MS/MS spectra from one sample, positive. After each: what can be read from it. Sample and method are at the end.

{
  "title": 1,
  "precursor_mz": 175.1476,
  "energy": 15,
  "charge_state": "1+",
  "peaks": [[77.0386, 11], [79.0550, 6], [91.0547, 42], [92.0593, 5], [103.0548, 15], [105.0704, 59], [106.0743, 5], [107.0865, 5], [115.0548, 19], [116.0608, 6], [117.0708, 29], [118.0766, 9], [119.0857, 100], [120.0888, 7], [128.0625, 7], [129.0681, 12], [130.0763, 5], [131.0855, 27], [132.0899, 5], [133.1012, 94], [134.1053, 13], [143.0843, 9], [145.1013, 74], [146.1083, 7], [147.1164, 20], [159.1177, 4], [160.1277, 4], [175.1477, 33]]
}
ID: Ion formula C13H19+; adduct and structure open. It comes off at 3.4 min.
Peaks: 175.1477 C13H19+ (precursor) | 159.1177 C12H15+ (loss of CH4) | 147.1164 C11H15+ (loss of C2H4) | 145.1013 C11H13+ (loss of C2H6) | 133.1012 C10H13+ (loss of C3H6) | 131.0855 C10H11+ (loss of C3H8) | 119.0857 C9H11+ (loss of C4H8) | 117.0708 C9H9+ (loss of C4H10) | 107.0865 C8H11+ (loss of C5H8) | 105.0704 C8H9+ (loss of C5H10) | 103.0548 C8H7+ (loss of C5H12) | 91.0547 C7H7+ (loss of C6H12) | 79.0550 C6H7+ (loss of C7H12) | 77.0386 C6H5+ (loss of C7H14)

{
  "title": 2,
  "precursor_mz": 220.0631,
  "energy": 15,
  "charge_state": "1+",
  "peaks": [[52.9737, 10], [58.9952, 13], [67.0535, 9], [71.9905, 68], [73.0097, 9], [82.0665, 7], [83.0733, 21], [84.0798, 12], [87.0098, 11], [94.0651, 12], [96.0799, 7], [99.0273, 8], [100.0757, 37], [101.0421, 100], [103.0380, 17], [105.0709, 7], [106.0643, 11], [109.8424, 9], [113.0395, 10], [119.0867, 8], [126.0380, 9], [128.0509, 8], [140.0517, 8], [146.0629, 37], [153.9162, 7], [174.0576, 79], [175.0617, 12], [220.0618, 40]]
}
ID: Ion formula probably C8H14NO4S+. It comes off at 3.3 min.
Peaks: 220.0618 C8H14NO4S+ (precursor) | 174.0576 C7H12NO2S+ (loss of CH2O2) | 146.0629 C6H12NOS+ (loss of C2H2O3) | 140.0517 C7H10NS+ (loss of CH4O4) | 126.0380 C6H8NS+ (loss of C2H6O4) | 106.0643 C7H8N+ | 105.0709 C8H9+ | 103.0380 C4H7O3+ | 101.0421 C5H9S+ | 100.0757 C5H10NO+ | 99.0273 C5H7S+ | 96.0799 C6H10N+ | 94.0651 C6H8N+ | 84.0798 C5H10N+ | 73.0097 C3H5S+ | 71.9905 C2H2NS+ | 67.0535 C5H7+ | 58.9952 C2H3S+
Candidates for C8H13NO4S [M+H]+, with the chance of each: O=C(O)CC1CS(=O)(=O)C2CNCC12 10% | 2-(2-morpholin-4-yl-2-oxoethyl)sulfanylacetic acid, O=C(O)CSCC(=O)N1CCOCC1 8% | something else 82%

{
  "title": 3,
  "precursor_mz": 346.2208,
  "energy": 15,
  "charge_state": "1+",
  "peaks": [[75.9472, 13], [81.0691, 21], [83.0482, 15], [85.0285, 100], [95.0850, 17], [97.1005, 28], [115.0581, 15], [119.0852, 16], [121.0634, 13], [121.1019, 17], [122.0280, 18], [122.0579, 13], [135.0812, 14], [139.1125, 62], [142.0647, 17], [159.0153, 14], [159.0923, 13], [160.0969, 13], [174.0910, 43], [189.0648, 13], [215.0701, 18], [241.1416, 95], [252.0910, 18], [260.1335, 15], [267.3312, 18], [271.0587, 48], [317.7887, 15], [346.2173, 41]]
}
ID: [M+H]+ of CAR 10:1;O2, C17H31NO6 (rule-based lipid annotation). The places of the oxygens and of any double bond are not determined. It comes off at 2.9 min.
Peaks: 241.1416 C13H21O4+ | 174.0910 C11H12NO+ | 160.0969 C7H14NO3+ | 159.0153 C5H5NO5+• | 142.0647 C10H8N+ | 139.1125 C9H15O+ | 135.0812 C9H11O+ | 121.1019 C9H13+ | 121.0634 C8H9O+ | 119.0852 C9H11+ | 97.1005 C7H13+ | 95.0850 C7H11+ | 85.0285 C4H5O2+ | 83.0482 C5H7O+ | 81.0691 C6H9+

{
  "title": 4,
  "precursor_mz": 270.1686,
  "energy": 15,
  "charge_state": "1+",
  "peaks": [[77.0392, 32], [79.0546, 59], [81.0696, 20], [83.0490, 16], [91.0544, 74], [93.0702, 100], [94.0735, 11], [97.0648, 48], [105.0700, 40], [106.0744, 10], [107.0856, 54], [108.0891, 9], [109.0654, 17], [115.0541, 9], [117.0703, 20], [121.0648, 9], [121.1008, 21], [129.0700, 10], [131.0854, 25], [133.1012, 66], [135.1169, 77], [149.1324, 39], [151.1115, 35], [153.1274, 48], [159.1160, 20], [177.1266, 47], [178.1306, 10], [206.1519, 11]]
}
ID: Ion formula C14H24NO4+; adduct and structure open. Class: Carboxylic acids and derivatives. It comes off at 4.3 min.
Peaks: 177.1266 C12H17O+ (loss of C2H7NO3) | 159.1160 C12H15+ | 153.1274 C10H17O+ | 151.1115 C10H15O+ | 149.1324 C11H17+ | 135.1169 C10H15+ | 133.1012 C10H13+ | 131.0854 C10H11+ | 129.0700 C10H9+ | 121.1008 C9H13+ | 121.0648 C8H9O+ | 117.0703 C9H9+ | 115.0541 C9H7+ | 109.0654 C7H9O+ | 107.0856 C8H11+ | 105.0700 C8H9+ | 97.0648 C6H9O+ | 93.0702 C7H9+ | 91.0544 C7H7+ | 83.0490 C5H7O+ | 81.0696 C6H9+ | 79.0546 C6H7+ | 77.0392 C6H5+

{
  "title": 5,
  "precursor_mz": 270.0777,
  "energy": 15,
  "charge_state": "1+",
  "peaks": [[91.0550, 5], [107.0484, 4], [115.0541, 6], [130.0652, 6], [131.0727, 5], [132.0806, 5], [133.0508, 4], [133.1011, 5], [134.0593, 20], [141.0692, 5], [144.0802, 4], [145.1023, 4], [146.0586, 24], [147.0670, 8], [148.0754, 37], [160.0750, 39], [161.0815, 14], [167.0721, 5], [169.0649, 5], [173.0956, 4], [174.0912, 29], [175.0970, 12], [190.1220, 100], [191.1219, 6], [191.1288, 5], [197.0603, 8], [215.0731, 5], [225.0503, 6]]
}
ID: Ion formula C12H16NO4S+; adduct and structure open. It comes off at 3.6 min.
Peaks: 215.0731 C10H15O3S+ (loss of C2HNO) | 190.1220 C12H16NO+ (loss of SO3) | 174.0912 C11H12NO+ (loss of CH4O3S) | 173.0956 C12H13O+ (loss of H3NO3S) | 169.0649 C12H9O+ | 161.0815 C7H13O4+ | 160.0750 C10H10NO+ | 148.0754 C9H10NO+ | 146.0586 C9H8NO+ | 144.0802 C10H10N+ | 141.0692 C11H9+ | 134.0593 C8H8NO+ | 133.1011 C10H13+ | 132.0806 C9H10N+ | 130.0652 C9H8N+ | 115.0541 C9H7+ | 107.0484 C7H7O+ | 91.0550 C7H7+
Candidates for C12H15NO4S [M+H]+, with the chance of each: CC1=CC(C)(C)Nc2ccc(OS(=O)(=O)O)cc21 (in silico) 12% | something else 88%

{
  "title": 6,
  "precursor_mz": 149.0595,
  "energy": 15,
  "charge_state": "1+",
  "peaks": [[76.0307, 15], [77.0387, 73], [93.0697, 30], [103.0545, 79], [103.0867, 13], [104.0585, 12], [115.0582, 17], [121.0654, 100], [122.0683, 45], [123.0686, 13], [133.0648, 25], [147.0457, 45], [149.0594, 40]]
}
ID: Likely formula C9H8O2 ([M+H]+, ion C9H9O2+). It comes off at 5.2 min.
Peaks: 149.0594 C9H9O2+ (precursor) | 121.0654 C8H9O+ (loss of CO) | 103.0545 C8H7+ (loss of CH2O2) | 93.0697 C7H9+ (loss of C2O2) | 77.0387 C6H5+ (loss of C3H4O2) | 76.0307 C6H4+•

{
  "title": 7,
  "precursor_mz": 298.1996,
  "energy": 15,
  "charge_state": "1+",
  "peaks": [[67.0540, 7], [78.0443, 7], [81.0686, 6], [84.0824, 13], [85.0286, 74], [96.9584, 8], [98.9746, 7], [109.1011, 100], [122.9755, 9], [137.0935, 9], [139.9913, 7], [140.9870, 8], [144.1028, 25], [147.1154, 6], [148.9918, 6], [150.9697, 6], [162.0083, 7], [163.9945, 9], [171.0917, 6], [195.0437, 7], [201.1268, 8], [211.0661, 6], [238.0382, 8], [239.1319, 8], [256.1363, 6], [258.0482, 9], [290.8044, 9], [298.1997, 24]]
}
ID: Ion formula C16H28NO4+; adduct and structure open. It comes off at 5.0 min.
Peaks: 298.1997 C16H28NO4+ (precursor) | 201.1268 C14H17O+ (loss of C2H11NO3) | 147.1154 C11H15+ | 144.1028 C7H14NO2+ | 109.1011 C8H13+ | 85.0286 C4H5O2+ | 81.0686 C6H9+ | 67.0540 C5H7+

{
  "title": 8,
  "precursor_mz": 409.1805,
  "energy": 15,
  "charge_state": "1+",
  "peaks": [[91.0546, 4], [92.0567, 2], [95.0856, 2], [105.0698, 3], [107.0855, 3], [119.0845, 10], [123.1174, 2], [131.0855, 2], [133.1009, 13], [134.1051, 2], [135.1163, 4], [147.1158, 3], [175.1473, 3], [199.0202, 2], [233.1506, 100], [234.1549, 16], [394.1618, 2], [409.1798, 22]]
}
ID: Likely formula C19H30O8 ([M+Na]+, ion C19H30NaO8+). It comes off at 4.1 min.
Peaks: 409.1798 C19H30NaO8+ (precursor) | 233.1506 C13H22NaO2+ | 135.1163 C10H15+ | 133.1009 C10H13+ | 119.0845 C9H11+

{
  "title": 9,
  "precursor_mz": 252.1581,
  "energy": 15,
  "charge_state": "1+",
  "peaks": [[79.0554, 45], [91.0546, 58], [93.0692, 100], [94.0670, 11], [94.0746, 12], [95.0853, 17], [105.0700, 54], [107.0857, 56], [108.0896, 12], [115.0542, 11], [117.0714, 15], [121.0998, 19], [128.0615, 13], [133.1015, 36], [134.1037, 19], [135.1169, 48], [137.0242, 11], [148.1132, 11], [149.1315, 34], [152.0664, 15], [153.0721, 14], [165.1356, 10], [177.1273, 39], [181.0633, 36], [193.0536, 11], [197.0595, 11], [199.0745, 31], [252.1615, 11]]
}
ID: Ion formula C14H22NO3+; adduct and structure open. It comes off at 4.3 min.
Peaks: 252.1615 C14H22NO3+ (precursor) | 177.1273 C12H17O+ (loss of C2H5NO2) | 149.1315 C11H17+ | 137.0242 C7H5O3+ | 135.1169 C10H15+ | 133.1015 C10H13+ | 128.0615 C10H8+• | 121.0998 C9H13+ | 115.0542 C9H7+ | 107.0857 C8H11+ | 105.0700 C8H9+ | 95.0853 C7H11+ | 93.0692 C7H9+ | 91.0546 C7H7+

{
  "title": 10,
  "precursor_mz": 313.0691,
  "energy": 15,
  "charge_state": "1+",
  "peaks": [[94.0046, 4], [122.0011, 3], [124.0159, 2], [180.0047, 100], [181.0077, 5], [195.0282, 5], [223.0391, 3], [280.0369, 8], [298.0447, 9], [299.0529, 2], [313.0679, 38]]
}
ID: Likely formula C17H12O6 ([M+H]+, ion C17H13O6+). It comes off at 5.5 min.
Peaks: 313.0679 C17H13O6+ (precursor) | 195.0282 C9H7O5+
Candidates for C17H12O6 [M+H]+, with the chance of each: Betavulgarin, COc1c2c(cc3occ(-c4ccccc4O)c(=O)c13)OCO2 20% | Irisone A, COc1ccccc1-c1coc2cc3c(c(O)c2c1=O)OCO3 5% | COc1c2c(cc3oc(-c4ccccc4O)cc(=O)c13)OCO2 (in silico) 4% | something else 71%

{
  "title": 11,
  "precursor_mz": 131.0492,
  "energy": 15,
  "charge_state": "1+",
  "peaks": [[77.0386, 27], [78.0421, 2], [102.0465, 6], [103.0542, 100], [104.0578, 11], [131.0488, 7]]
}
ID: Ion formula C9H7O+; adduct and structure open. It comes off at 3.4 min.
Peaks: 131.0488 C9H7O+ (precursor) | 103.0542 C8H7+ (loss of CO) | 77.0386 C6H5+ (loss of C3H2O)

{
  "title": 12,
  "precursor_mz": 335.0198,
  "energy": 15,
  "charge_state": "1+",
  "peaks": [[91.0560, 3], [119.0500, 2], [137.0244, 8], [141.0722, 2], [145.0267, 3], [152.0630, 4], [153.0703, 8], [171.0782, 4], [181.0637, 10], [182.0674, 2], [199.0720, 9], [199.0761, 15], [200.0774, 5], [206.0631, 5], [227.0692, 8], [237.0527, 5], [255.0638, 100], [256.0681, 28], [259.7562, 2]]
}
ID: Likely formula C15H10O7S ([M+H]+, ion C15H11O7S+). It comes off at 3.2 min.
Peaks: 255.0638 C15H11O4+ (loss of SO3) | 237.0527 C15H9O3+ (loss of H2O4S) | 227.0692 C14H11O3+ | 199.0761 C13H11O2+ | 181.0637 C13H9O+ | 153.0703 C12H9+
Candidates for C15H10O7S [M+H]+, with the chance of each: [3-(4-hydroxyphenyl)-4-oxochromen-7-yl] hydrogen sulfate, O=c1c(-c2ccc(O)cc2)coc2cc(OS(=O)(=O)O)ccc12 19% | Daidzein 4'-sulfate, O=c1c(-c2ccc(OS(=O)(=O)O)cc2)coc2cc(O)ccc12 12% | something else 69%

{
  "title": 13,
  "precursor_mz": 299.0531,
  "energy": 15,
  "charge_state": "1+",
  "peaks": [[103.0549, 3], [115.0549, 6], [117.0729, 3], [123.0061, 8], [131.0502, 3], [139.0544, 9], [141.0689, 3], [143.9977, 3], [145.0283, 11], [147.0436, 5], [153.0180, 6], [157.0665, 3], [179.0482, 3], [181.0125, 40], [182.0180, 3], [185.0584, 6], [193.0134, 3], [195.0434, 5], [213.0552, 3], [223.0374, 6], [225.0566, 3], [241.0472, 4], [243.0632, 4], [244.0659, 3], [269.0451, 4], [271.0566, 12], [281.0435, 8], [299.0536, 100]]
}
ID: Likely formula C16H10O6 ([M+H]+, ion C16H11O6+). It comes off at 4.4 min.
Peaks: 299.0536 C16H11O6+ (precursor) | 281.0435 C16H9O5+ (loss of H2O) | 269.0451 C15H9O5+ (loss of CH2O) | 243.0632 C14H11O4+ (loss of C2O2) | 213.0552 C13H9O3+ (loss of C3H2O3) | 195.0434 C13H7O2+ | 193.0134 C9H5O5+ | 185.0584 C12H9O2+ | 181.0125 C8H5O5+ | 179.0482 C13H7O+ | 153.0180 C7H5O4+ | 147.0436 C9H7O2+ | 145.0283 C9H5O2+ | 139.0544 C11H7+ | 115.0549 C9H7+ | 103.0549 C8H7+
Candidates for C16H10O6 [M+H]+, with the chance of each: Irisone B, O=c1c(-c2ccccc2O)coc2cc3c(c(O)c12)OCO3 13% | something else 87%

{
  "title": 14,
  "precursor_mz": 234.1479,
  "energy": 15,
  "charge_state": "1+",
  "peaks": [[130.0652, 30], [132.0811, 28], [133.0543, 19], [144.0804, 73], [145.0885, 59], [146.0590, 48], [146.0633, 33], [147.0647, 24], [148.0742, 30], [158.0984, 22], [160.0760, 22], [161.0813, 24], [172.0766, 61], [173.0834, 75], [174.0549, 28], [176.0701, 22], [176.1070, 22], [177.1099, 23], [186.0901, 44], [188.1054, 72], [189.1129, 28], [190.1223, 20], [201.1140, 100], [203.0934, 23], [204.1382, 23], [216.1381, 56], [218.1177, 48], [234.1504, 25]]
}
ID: Ion formula C14H20NO2+; adduct and structure open. It comes off at 5.2 min.
Peaks: 234.1504 C14H20NO2+ (precursor) | 218.1177 C13H16NO2+ (loss of CH4) | 216.1381 C14H18NO+ (loss of H2O) | 204.1382 C13H18NO+ (loss of CH2O) | 201.1140 C13H15NO+• | 190.1223 C12H16NO+ (loss of C2H4O) | 188.1054 C12H14NO+ (loss of C2H6O) | 186.0901 C12H12NO+ (loss of C2H8O) | 176.1070 C11H14NO+ (loss of C3H6O) | 176.0701 C10H10NO2+ (loss of C4H10) | 173.0834 C11H11NO+• | 172.0766 C11H10NO+ (loss of C3H10O) | 160.0760 C10H10NO+ (loss of C4H10O) | 146.0590 C9H8NO+ (loss of C5H12O) | 145.0885 C10H11N+• | 144.0804 C10H10N+ (loss of C4H10O2) | 132.0811 C9H10N+ | 130.0652 C9H8N+

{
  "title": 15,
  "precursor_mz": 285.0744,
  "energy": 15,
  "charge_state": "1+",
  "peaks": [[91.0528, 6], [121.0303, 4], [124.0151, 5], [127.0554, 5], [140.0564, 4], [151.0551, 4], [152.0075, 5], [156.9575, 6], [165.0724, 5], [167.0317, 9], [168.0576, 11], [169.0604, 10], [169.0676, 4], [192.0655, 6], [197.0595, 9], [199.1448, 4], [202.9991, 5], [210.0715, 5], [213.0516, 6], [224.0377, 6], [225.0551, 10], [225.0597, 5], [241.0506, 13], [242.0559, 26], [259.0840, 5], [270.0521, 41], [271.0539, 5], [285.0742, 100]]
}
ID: Ion formula C16H13O5+; adduct and structure open. It comes off at 5.2 min.
Peaks: 285.0742 C16H13O5+ (precursor) | 270.0521 C15H10O5+• | 242.0559 C14H10O4+• | 241.0506 C14H9O4+ (loss of C2H4O) | 225.0551 C14H9O3+ (loss of C2H4O2) | 197.0595 C13H9O2+ (loss of C3H4O3) | 168.0576 C12H8O+• | 151.0551 C12H7+ | 124.0151 C6H4O3+•
Candidates, with the chance of each: Glycitein, COc1cc2c(=O)c(-c3ccc(O)cc3)coc2cc1O as [M+H]+ 5% | 2-(3-hydroxy-4-methoxyphenyl)chromenylium-5,7-diol, COc1ccc(-c2ccc3c(O)cc(O)cc3[o+]2)cc1O as [M]+ 4% | biochanin A, COc1ccc(-c2coc3cc(O)cc(O)c3c2=O)cc1 as [M+H]+ 4% | something else 87%

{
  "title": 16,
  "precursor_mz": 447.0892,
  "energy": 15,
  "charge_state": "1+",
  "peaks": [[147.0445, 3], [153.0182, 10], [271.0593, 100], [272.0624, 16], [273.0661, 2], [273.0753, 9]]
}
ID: Likely formula C21H18O11 ([M+H]+, ion C21H19O11+). Class: Isoflavonoids. It comes off at 3.2 min.
Peaks: 273.0753 C15H13O5+ | 271.0593 C15H11O5+ | 153.0182 C7H5O4+
Candidates for C21H18O11 [M+H]+, with the chance of each: O=C(O)C1OC(Oc2cc(O)c3c(=O)c(-c4ccc(O)cc4)coc3c2)C(O)C(O)C1O 16% | something else 84%

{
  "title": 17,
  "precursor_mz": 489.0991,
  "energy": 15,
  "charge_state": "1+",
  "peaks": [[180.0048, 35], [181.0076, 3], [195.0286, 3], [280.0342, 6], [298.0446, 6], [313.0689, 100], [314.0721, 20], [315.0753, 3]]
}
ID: Likely formula C23H20O12 ([M+H]+, ion C23H21O12+). It comes off at 5.5 min.
Peaks: 313.0689 C17H13O6+
Candidates for C23H20O12 [M+H]+, with the chance of each: COc1c2c(cc3occ(-c4ccccc4OC4OC(C(=O)O)C(O)C(O)C4O)c(=O)c13)OCO2 (in silico) 10% | something else 90%

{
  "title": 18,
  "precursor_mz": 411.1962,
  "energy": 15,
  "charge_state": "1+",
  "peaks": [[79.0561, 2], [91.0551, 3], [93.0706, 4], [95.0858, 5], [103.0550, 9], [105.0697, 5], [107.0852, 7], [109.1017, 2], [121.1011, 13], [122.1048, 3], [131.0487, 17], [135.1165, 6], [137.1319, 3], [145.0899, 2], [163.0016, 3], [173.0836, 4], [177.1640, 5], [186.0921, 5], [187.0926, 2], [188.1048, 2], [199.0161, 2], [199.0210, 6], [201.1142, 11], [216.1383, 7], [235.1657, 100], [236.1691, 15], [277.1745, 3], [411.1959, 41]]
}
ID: Likely formula C19H32O8 ([M+Na]+, ion C19H32NaO8+). It comes off at 3.4 min.
Peaks: 411.1959 C19H32NaO8+ (precursor) | 235.1657 C13H24NaO2+ | 199.0210 C6H8NaO6+ | 177.1640 C13H21+ | 135.1165 C10H15+ | 131.0487 C9H7O+ | 121.1011 C9H13+ | 107.0852 C8H11+ | 105.0697 C8H9+ | 103.0550 C8H7+ | 95.0858 C7H11+

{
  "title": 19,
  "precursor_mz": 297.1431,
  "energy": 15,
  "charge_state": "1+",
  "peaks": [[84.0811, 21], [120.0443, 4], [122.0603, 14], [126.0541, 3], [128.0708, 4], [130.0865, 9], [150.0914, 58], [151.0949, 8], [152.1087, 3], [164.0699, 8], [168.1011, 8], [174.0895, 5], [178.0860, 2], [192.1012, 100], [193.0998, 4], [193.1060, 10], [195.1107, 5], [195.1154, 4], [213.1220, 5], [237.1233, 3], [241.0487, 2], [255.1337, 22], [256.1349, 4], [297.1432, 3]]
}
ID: Likely formula C14H20N2O5 ([M+H]+, ion C14H21N2O5+). Class: Carboxylic acids and derivatives. It comes off at 3.6 min.
Peaks: 297.1432 C14H21N2O5+ (precursor) | 255.1337 C12H19N2O4+ (loss of C2H2O) | 213.1220 C10H17N2O3+ (loss of C4H4O2) | 192.1012 C11H14NO2+ | 168.1011 C9H14NO2+ | 164.0699 C9H10NO2+ | 150.0914 C9H12NO+ | 130.0865 C6H12NO2+ | 128.0708 C6H10NO2+ | 122.0603 C7H8NO+ | 84.0811 C5H10N+

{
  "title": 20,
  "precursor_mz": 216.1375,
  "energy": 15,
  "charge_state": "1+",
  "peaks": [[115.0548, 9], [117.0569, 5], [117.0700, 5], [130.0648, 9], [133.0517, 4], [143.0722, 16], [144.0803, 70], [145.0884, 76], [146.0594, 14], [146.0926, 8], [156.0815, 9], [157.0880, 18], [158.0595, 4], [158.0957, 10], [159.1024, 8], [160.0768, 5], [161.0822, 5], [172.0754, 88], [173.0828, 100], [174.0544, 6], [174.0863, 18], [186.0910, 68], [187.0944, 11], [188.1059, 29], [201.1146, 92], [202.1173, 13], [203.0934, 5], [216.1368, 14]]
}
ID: Ion formula C14H18NO+; adduct and structure open. May be an in-source fragment of scan 14. It comes off at 5.2 min.
Peaks: 216.1368 C14H18NO+ (precursor) | 201.1146 C13H15NO+• | 188.1059 C12H14NO+ (loss of C2H4) | 186.0910 C12H12NO+ (loss of C2H6) | 173.0828 C11H11NO+• | 172.0754 C11H10NO+ (loss of C3H8) | 158.0957 C11H12N+ (loss of C3H6O) | 158.0595 C10H8NO+ (loss of C4H10) | 157.0880 C11H11N+• | 156.0815 C11H10N+ (loss of C3H8O) | 146.0594 C9H8NO+ (loss of C5H10) | 145.0884 C10H11N+• | 144.0803 C10H10N+ (loss of C4H8O) | 143.0722 C10H9N+• | 130.0648 C9H8N+ (loss of C5H10O) | 117.0700 C9H9+ (loss of C5H9NO) | 115.0548 C9H7+

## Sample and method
Mass spectrometer: Waters SYNAPT G2-S
